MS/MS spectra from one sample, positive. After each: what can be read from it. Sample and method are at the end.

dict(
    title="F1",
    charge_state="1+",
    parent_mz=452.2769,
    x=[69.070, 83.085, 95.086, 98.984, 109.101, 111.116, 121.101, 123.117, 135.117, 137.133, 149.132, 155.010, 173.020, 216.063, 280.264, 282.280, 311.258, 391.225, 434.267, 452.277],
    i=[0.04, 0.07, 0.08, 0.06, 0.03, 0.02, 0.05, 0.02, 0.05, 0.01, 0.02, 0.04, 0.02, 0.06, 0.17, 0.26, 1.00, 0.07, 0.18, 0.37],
    ion=["", "C6H11+", "C7H11+", "H4O4P+", "", "", "C9H13+", "", "C10H15+", "", "", "", "", "C5H15NO6P+", "", "C18H36NO+", "C19H35O3+", "C19H36O6P+ (loss of C2H7NO)", "C21H41NO6P+ (loss of H2O)", "C21H43NO7P+ (precursor)"]
)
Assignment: LPE 16:1, C21H42NO7P, [M+H]+; lysophosphatidylethanolamine by its class-specific fragments. Eluted at 11.9 min.

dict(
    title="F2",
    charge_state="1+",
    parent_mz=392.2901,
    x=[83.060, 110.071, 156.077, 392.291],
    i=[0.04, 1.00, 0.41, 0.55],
    ion=["C4H7N2+", "C5H8N3+", "C6H10N3O2+", "C22H38N3O3+ (precursor)"]
)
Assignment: Likely formula C22H37N3O3 ([M+H]+, ion C22H38N3O3+). Confidence 1.00. Eluted at 11.9 min.

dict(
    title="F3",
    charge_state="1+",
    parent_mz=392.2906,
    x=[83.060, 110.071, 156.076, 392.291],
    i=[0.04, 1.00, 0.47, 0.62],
    ion=["", "C5H8N3+", "C6H10N3O2+", "C22H38N3O3+ (precursor)"]
)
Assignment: Likely formula C22H37N3O3 ([M+H]+, ion C22H38N3O3+). Confidence 1.00. Eluted at 11.9 min.

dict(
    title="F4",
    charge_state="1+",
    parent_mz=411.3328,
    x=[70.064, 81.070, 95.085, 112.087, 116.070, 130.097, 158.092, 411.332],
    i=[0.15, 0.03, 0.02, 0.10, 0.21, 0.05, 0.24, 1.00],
    ion=["C4H8N+", "C6H9+", "C7H11+", "C5H10N3+", "C5H10NO2+", "C5H12N3O+", "C6H12N3O2+", "C22H43N4O3+ (precursor)"]
)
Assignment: Likely formula C22H42N4O3 ([M+H]+, ion C22H43N4O3+). Confidence 0.96. Eluted at 11.9 min.

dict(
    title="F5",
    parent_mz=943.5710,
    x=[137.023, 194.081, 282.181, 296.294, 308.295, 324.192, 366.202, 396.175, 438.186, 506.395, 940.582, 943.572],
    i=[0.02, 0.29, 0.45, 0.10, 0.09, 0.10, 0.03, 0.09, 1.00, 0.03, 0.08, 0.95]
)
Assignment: Unassigned. Eluted at 12.0 min.

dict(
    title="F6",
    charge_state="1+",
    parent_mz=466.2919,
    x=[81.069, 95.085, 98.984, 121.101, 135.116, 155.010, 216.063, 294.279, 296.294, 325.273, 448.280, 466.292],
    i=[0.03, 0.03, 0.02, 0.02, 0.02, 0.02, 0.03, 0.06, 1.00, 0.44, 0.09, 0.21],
    ion=["", "", "", "", "", "", "", "C19H36NO+", "C19H38NO+", "C20H37O3+", "C22H43NO6P+ (loss of H2O)", "C22H45NO7P+ (precursor)"]
)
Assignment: lysophosphatidylethanolamine; LPE 17:1; C22H44NO7P; [M+H]+. Eluted at 12.4 min.

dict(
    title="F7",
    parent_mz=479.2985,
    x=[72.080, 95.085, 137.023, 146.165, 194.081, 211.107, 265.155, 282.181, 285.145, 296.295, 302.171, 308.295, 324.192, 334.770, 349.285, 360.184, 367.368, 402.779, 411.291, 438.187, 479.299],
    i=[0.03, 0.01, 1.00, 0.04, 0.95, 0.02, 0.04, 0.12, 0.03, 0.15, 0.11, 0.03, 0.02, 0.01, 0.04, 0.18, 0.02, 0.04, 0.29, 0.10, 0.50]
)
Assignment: Unknown. Eluted at 12.4 min.

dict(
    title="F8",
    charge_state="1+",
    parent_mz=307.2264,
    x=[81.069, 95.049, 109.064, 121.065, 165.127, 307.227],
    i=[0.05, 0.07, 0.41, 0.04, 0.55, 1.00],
    ion=["C6H9+", "C6H7O+", "C7H9O+", "C8H9O+", "C11H17O+", "C19H31O3+ (precursor)"]
)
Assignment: Composition C19H31O3+; not identified further. Confidence 0.99. Eluted at 12.4 min.

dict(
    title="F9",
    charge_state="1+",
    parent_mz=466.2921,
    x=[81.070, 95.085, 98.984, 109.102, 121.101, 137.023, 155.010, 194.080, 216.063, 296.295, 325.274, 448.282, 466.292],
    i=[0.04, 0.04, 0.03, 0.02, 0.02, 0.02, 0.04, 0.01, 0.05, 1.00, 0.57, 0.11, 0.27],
    ion=["", "", "", "", "", "", "", "", "C5H15NO6P+", "C19H38NO+", "C20H37O3+", "C22H43NO6P+ (loss of H2O)", "C22H45NO7P+ (precursor)"]
)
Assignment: Fragments are those of a lysophosphatidylethanolamine. Mass fits LPE 17:1, C22H44NO7P, as [M+H]+. Eluted at 12.5 min.

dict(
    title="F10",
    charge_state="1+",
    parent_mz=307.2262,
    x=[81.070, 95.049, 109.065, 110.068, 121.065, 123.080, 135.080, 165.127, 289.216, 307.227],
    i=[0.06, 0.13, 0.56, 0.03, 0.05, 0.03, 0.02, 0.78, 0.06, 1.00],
    ion=["C6H9+", "C6H7O+", "C7H9O+", "", "C8H9O+", "C8H11O+", "", "C11H17O+", "C19H29O2+ (loss of H2O)", "C19H31O3+ (precursor)"]
)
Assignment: Composition C19H31O3+; not identified further. Confidence 1.00. Eluted at 12.5 min.

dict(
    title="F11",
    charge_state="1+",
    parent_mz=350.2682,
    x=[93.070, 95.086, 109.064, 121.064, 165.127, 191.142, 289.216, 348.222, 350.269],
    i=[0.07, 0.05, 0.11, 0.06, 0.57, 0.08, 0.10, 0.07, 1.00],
    ion=["C7H9+", "C7H11+", "C7H9O+", "C8H9O+", "C11H17O+", "C13H19O+", "C19H29O2+ (loss of C2H7NO)", "", "C21H36NO3+ (precursor)"]
)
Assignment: Composition C21H36NO3+; not identified further. Confidence 0.99. Eluted at 12.5 min.

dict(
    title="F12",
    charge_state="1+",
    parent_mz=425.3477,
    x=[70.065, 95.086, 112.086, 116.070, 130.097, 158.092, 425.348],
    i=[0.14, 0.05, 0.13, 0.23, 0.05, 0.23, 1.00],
    ion=["C4H8N+", "C7H11+", "C5H10N3+", "C5H10NO2+", "C5H12N3O+", "C6H12N3O2+", "C23H45N4O3+ (precursor)"]
)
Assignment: Likely formula C23H44N4O3 ([M+H]+, ion C23H45N4O3+). Class: Carboxylic acids and derivatives. Confidence 0.88. Eluted at 12.6 min.

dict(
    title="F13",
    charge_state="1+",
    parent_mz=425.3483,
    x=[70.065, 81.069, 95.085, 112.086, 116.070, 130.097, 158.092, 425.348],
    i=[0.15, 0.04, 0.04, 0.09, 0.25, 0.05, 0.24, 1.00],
    ion=["C4H8N+", "C6H9+", "C7H11+", "C5H10N3+", "C5H10NO2+", "C5H12N3O+", "C6H12N3O2+", "C23H45N4O3+ (precursor)"]
)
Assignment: Likely formula C23H44N4O3 ([M+H]+, ion C23H45N4O3+). Confidence 0.88. Eluted at 12.6 min.

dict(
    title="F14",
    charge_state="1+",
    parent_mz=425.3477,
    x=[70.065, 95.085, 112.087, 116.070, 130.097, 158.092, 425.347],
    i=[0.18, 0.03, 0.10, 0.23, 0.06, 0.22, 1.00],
    ion=["C4H8N+", "C7H11+", "C5H10N3+", "C5H10NO2+", "C5H12N3O+", "C6H12N3O2+", "C23H45N4O3+ (precursor)"]
)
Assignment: Likely formula C23H44N4O3 ([M+H]+, ion C23H45N4O3+). Confidence 0.88. Eluted at 12.6 min.

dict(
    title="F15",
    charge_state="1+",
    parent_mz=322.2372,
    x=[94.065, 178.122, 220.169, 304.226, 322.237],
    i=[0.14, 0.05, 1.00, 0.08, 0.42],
    ion=["C6H8N+", "C11H16NO+", "C14H22NO+", "C19H30NO2+ (loss of H2O)", "C19H32NO3+ (precursor)"]
)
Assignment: Composition C19H32NO3+; not identified further. Confidence 0.98. Eluted at 12.6 min.

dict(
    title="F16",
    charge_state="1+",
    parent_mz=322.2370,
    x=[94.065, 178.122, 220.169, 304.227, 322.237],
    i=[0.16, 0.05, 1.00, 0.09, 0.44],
    ion=["C6H8N+", "C11H16NO+", "C14H22NO+", "C19H30NO2+ (loss of H2O)", "C19H32NO3+ (precursor)"]
)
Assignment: Composition C19H32NO3+; not identified further. Confidence 0.98. Eluted at 12.6 min.

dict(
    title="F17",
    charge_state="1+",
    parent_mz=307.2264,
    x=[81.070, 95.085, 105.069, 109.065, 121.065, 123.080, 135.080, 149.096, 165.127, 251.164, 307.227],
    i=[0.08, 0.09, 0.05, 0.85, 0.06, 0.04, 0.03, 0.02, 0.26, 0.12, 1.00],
    ion=["C6H9+", "C7H11+", "C8H9+", "C7H9O+", "C8H9O+", "C8H11O+", "", "", "C11H17O+", "C15H23O3+ (loss of C4H8)", "C19H31O3+ (precursor)"]
)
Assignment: Composition C19H31O3+; not identified further. Confidence 1.00. Eluted at 12.7 min.

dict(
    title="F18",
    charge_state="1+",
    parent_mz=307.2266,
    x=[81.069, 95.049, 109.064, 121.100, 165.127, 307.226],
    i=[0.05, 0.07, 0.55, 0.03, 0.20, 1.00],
    ion=["C6H9+", "C6H7O+", "C7H9O+", "", "C11H17O+", "C19H31O3+ (precursor)"]
)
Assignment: Composition C19H31O3+; not identified further. Confidence 0.99. Eluted at 12.7 min.
Candidates for C19H30O3 [M+H]+, with the chance of each: 9-(3-methyl-5-pentylfuran-2-yl)non-8-enoic acid, CCCCCc1cc(C)c(C=CCCCCCCC(=O)O)o1, p=0.36 | methyl 9-(5-pentylfuran-2-yl)non-8-enoate, CCCCCc1ccc(C=CCCCCCCC(=O)OC)o1, p=0.09 | other, p=0.55

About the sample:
Species: Alteromonas
MS platform: impact II
Preparation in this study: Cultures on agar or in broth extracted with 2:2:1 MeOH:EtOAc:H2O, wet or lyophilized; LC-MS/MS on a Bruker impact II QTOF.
Extract: Lyophilized
Strain: Cnat-2-8
Medium: agar
Data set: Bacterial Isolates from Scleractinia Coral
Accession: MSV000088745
